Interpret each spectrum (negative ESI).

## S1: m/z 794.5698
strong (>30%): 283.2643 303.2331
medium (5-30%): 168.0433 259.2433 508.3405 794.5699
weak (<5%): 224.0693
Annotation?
Composition C45H81NO8P-; not identified further. Likely class: Glycerophospholipids.
Peak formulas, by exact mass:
168.0433 C4H11NO4P-
224.0693 C7H15NO5P-
259.2433 C19H31-
283.2643 C18H35O2-
303.2331 C20H31O2-
508.3405 C25H51NO7P-
794.5699 C45H81NO8P- (precursor)

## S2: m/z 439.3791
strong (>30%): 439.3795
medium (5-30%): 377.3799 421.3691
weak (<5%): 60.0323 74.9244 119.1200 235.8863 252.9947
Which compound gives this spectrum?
Composition C27H51O4-; not identified further. Likely class: Fatty Acyls.
Peak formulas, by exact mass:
377.3799 C26H49O- (CH2O3 lost)
421.3691 C27H49O3- (H2O lost)
439.3795 C27H51O4- (precursor)

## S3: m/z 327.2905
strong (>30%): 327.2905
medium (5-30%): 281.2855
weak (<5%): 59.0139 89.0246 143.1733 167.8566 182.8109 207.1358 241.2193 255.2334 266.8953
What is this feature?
Composition C20H39O3-; not identified further. Likely class: Fatty Acyls.
Peak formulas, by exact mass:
59.0139 C2H3O2-
89.0246 C3H5O3-
255.2334 C16H31O2- (C4H8O lost)
281.2855 C19H37O- (CH2O2 lost)
327.2905 C20H39O3- (precursor)

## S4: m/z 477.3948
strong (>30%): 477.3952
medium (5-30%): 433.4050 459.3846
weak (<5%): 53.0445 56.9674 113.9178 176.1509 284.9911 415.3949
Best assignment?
Composition C30H53O4-; not identified further.
Peak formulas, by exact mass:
415.3949 C29H51O- (CH2O3 lost)
433.4050 C29H53O2- (CO2 lost)
459.3846 C30H51O3- (H2O lost)
477.3952 C30H53O4- (precursor)

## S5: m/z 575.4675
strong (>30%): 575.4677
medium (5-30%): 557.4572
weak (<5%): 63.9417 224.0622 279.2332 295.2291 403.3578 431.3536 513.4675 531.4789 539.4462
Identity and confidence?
C36H63O5-; most likely C36H64O5 as [M-H]-. No structure assigned. Likely class: Fatty Acyls.
Candidates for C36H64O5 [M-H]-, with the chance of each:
CCCCCCC1C=CC(CCCCCCCC(=O)O)C(C2OC2CCCCCCCC(=O)O)C1CCCCCC (in silico), p=0.18
other, p=0.82
Peak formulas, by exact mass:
279.2332 C18H31O2-
403.3578 C27H47O2- (C9H16O3 lost)
431.3536 C28H47O3- (C8H16O2 lost)
513.4675 C35H61O2- (CH2O3 lost)
531.4789 C35H63O3- (CO2 lost)
539.4462 C36H59O3- (2 H2O lost)
557.4572 C36H61O4- (H2O lost)
575.4677 C36H63O5- (precursor)

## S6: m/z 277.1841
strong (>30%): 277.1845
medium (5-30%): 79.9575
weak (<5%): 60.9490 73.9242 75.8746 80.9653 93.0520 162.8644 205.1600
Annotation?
C14H29O3S-; most likely C14H30O3S as [M-H]-. No structure assigned. Likely class: Organic sulfonic acids and derivatives.
Candidates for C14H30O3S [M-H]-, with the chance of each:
tetradecane-1-sulfonic acid, CCCCCCCCCCCCCCS(=O)(=O)O, p=0.46
tetradecane-6-sulfonic acid, CCCCCCCCC(CCCCC)S(=O)(=O)O, p=0.03
tetradecane-5-sulfonic acid, CCCCCCCCCC(CCCC)S(=O)(=O)O, p=0.03
other, p=0.48
Peak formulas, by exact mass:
80.9653 HO3S- (C14H28 lost)
205.1600 C14H21O- (H8O2S lost)
277.1845 C14H29O3S- (precursor)

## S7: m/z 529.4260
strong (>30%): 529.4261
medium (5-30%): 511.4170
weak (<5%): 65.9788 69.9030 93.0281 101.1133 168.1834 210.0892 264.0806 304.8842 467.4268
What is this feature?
Composition C34H57O4-; not identified further.
Peak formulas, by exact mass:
210.0892 C11H14O4-•
467.4268 C33H55O- (CH2O3 lost)
511.4170 C34H55O3- (H2O lost)
529.4261 C34H57O4- (precursor)

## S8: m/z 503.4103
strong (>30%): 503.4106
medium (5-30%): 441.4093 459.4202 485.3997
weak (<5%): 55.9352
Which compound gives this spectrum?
Composition C32H55O4-; not identified further.
Peak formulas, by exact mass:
441.4093 C31H53O- (CH2O3 lost)
459.4202 C31H55O2- (CO2 lost)
485.3997 C32H53O3- (H2O lost)
503.4106 C32H55O4- (precursor)

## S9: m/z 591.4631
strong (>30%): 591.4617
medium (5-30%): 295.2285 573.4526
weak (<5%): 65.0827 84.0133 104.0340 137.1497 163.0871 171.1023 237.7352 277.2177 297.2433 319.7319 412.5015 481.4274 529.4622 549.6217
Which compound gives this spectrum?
Composition C36H63O6-; not identified further.
Peak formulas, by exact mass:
171.1023 C9H15O3-
277.2177 C18H29O2-
295.2285 C18H31O3-
297.2433 C18H33O3-
481.4274 C30H57O4- (C6H6O2 lost)
529.4622 C35H61O3- (CH2O3 lost)
573.4526 C36H61O5- (H2O lost)
591.4617 C36H63O6- (precursor)

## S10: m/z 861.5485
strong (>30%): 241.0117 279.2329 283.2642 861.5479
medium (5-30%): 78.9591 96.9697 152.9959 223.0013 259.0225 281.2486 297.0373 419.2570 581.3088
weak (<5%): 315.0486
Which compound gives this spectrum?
Head-group and chain ions give phosphatidylinositol: PI 18:0_18:2, C45H83O13P, [M-H]-. Chain lengths come from the fragments; sn-positions and double-bond positions are open.
Peak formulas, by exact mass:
78.9591 O3P-
96.9697 H2O4P-
152.9959 C3H6O5P-
223.0013 C6H8O7P-
241.0117 C6H10O8P-
259.0225 C6H12O9P-
279.2329 C18H31O2-
281.2486 C18H33O2-
283.2642 C18H35O2-
297.0373 C9H14O9P-
315.0486 C9H16O10P-
419.2570 C21H40O6P-
581.3088 C27H50O11P-
861.5479 C45H82O13P- (precursor)

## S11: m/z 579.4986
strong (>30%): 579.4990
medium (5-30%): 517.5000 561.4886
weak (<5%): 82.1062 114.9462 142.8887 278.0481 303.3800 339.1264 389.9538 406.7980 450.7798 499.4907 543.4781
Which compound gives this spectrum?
Composition C36H67O5-; not identified further.
Peak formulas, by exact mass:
517.5000 C35H65O2- (CH2O3 lost)
543.4781 C36H63O3- (2 H2O lost)
561.4886 C36H65O4- (H2O lost)
579.4990 C36H67O5- (precursor)

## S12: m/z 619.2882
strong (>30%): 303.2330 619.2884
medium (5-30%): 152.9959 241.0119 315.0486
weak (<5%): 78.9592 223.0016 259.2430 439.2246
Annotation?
lysophosphatidylinositol; LPI 20:4; C29H49O12P; [M-H]-. Double-bond position and branching are not determined.
Peak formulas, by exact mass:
78.9592 O3P-
152.9959 C3H6O5P-
241.0119 C6H10O8P-
259.2430 C19H31-
303.2330 C20H31O2-
315.0486 C9H16O10P-
439.2246 C23H36O6P- (C6H12O6 lost)
619.2884 C29H48O12P- (precursor)

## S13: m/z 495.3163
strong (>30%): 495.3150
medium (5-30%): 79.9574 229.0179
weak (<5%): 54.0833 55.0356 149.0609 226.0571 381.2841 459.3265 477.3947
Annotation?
C28H47O5S-; most likely C28H48O5S as [M-H]-. No structure assigned. Likely class: Prenol lipids.
Peak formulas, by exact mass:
149.0609 C9H9O2-
229.0179 C9H9O5S-
381.2841 C23H41O2S- (C5H6O3 lost)
495.3150 C28H47O5S- (precursor)

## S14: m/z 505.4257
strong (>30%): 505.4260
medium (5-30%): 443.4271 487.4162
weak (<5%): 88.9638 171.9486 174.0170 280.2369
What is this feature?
Composition C32H57O4-; not identified further.
Peak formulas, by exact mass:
443.4271 C31H55O- (CH2O3 lost)
487.4162 C32H55O3- (H2O lost)
505.4260 C32H57O4- (precursor)

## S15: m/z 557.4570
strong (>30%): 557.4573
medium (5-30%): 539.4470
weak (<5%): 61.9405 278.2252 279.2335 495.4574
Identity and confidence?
Composition C36H61O4-; not identified further. Likely class: Fatty Acyls.
Peak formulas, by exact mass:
278.2252 C18H30O2-•
279.2335 C18H31O2-
495.4574 C35H59O- (CH2O3 lost)
539.4470 C36H59O3- (H2O lost)
557.4573 C36H61O4- (precursor)

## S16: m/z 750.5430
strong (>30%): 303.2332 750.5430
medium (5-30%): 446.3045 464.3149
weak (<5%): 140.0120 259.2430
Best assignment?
C43H77NO7P-; most likely C43H78NO7P as [M-H]-. No structure assigned. Likely class: Glycerophospholipids.
Peak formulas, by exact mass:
259.2430 C19H31-
303.2332 C20H31O2-
446.3045 C23H45NO5P-
464.3149 C23H47NO6P-
750.5430 C43H77NO7P- (precursor)

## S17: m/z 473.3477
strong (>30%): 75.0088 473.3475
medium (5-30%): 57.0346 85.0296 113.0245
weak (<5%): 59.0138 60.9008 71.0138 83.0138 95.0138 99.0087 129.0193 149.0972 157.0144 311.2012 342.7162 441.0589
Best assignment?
C26H49O7-; most likely C26H50O7 as [M-H]-. No structure assigned.
Peak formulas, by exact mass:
57.0346 C3H5O-
59.0138 C2H3O2-
71.0138 C3H3O2-
75.0088 C2H3O3-
83.0138 C4H3O2-
85.0296 C4H5O2-
95.0138 C5H3O2-
99.0087 C4H3O3-
113.0245 C5H5O3-
129.0193 C5H5O4-
149.0972 C10H13O-
157.0144 C6H5O5-
473.3475 C26H49O7- (precursor)

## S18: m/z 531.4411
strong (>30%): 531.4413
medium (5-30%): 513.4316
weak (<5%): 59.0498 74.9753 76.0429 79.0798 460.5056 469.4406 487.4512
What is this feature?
Composition C34H59O4-; not identified further.
Peak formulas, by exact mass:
59.0498 C3H7O-
469.4406 C33H57O- (CH2O3 lost)
487.4512 C33H59O2- (CO2 lost)
513.4316 C34H57O3- (H2O lost)
531.4413 C34H59O4- (precursor)

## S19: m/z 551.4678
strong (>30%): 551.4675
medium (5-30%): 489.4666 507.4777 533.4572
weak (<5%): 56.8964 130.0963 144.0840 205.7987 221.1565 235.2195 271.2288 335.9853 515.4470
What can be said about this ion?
Composition C34H63O5-; not identified further.
Peak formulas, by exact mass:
271.2288 C16H31O3-
489.4666 C33H61O2- (CH2O3 lost)
507.4777 C33H63O3- (CO2 lost)
515.4470 C34H59O3- (2 H2O lost)
533.4572 C34H61O4- (H2O lost)
551.4675 C34H63O5- (precursor)

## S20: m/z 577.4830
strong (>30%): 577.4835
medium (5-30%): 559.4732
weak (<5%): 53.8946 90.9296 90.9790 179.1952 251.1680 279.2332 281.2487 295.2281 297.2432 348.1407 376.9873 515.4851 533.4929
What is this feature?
C36H65O5-; most likely C36H66O5 as [M-H]-. No structure assigned. Likely class: Fatty Acyls.
Candidates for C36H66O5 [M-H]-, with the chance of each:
CCCCCCC(CC=CCCCCCCCC(=O)O)OC(CC=CCCCCCCCC(=O)O)CCCCCC, p=0.14
CCCCCC=CCC(CCCCCCCCC(=O)O)OC(CC=CCCCCC)CCCCCCCCC(=O)O, p=0.06
CCCCCC=CCCC(CCCCCCCC(=O)O)OC(CCC=CCCCCC)CCCCCCCC(=O)O, p=0.05
CCCCCCC(O)CC=CCCCCCCCC(=O)OC(CC=CCCCCCCCC(=O)O)CCCCCC, p=0.05
O=C(O)CCCCCCCC=CCCCCCCCCOCCCCCCCCC=CCCCCCCCC(=O)O (in silico), p=0.03
other, p=0.67
Peak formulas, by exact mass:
279.2332 C18H31O2-
281.2487 C18H33O2-
295.2281 C18H31O3-
297.2432 C18H33O3-
515.4851 C35H63O2- (CH2O3 lost)
533.4929 C35H65O3- (CO2 lost)
559.4732 C36H63O4- (H2O lost)
577.4835 C36H65O5- (precursor)
